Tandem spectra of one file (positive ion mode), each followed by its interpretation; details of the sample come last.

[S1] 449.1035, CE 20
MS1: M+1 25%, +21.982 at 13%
327.1298 100, 274.0767 233, 273.0728 999 = C15H13O5+ (loss of C6H8O6), 255.0634 113 = C15H11O4+ (loss of C6H10O7), 227.0674 113, 153.0169 149 = C7H5O4+, 123.0422 233 = C7H7O2+, 107.0469 155,
61.0385 165, 57.0325 97 = C3H5O+
Call: Composition C21H21O11+; not identified further. Estimated probability 0.99. Observed at 483 s.

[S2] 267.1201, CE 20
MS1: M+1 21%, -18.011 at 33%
203.1047 225 = C13H15O2+ (loss of CH2O2 + H2O), 191.0688 999 = C11H11O3+ (loss of C3H8O2), 165.0528 162 = C9H9O3+ (loss of C5H10O2), 163.0740 137 = C10H11O2+ (loss of C4H8O3), 149.0954 150 = C10H13O+ (loss of C4H6O4), 134.0949 155, 119.0478 124 = C8H7O+ (loss of C6H12O4), 55.0539 148 = C4H7+,
55.0174 719 = C3H3O+, 43.0173 144 = C2H3O+
Call: Composition C14H19O5+; not identified further. Estimated probability 0.94. Observed at 486 s.

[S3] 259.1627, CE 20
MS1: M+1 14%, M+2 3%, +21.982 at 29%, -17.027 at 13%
147.0756 210 = C5H11N2O3+ (loss of C7H12O), 130.0487 999 = C5H8NO3+ (loss of C7H15NO), 95.0845 261 = C7H11+ (loss of C5H12N2O4), 84.0446 439 = C4H6NO+ (loss of C8H17NO3), 67.0535 258 = C5H7+ (loss of C7H16N2O4), 56.0487 201 = C3H6N+, 55.0529 258 = C4H7+, 43.0537 452 = C3H7+,
43.0180 232 = C2H3O+, 41.0382 743 = C3H5+
Call: Likely formula C12H22N2O4 ([M+H]+, ion C12H23N2O4+). Likely class: Carboxylic acids and derivatives. Estimated probability 0.95. Observed at 488 s.
Structure candidates for C12H22N2O4 [M+H]+, most likely first: Gln-C7:0, CCCCCCC(=O)NC(CCC(N)=O)C(=O)O 7% | 4-methylhexanoylglutamine, CCC(C)CCC(=O)NC(CCC(N)=O)C(=O)O 3% | something else 90%

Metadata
Organism or sample type: Homo sapiens
MS platform: Bruker TIMS tof MS
Study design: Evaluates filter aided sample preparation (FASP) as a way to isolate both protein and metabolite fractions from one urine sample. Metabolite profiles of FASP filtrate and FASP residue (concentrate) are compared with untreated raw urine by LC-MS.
Sample metadata: material: urine; extract: FASP residue (concentrate); chromatography: Reversed phase; Bruker Intensity Solo 1.8 C18-2 (2.1 × 100 mm 1.8 μm 90 Å)
Dataset: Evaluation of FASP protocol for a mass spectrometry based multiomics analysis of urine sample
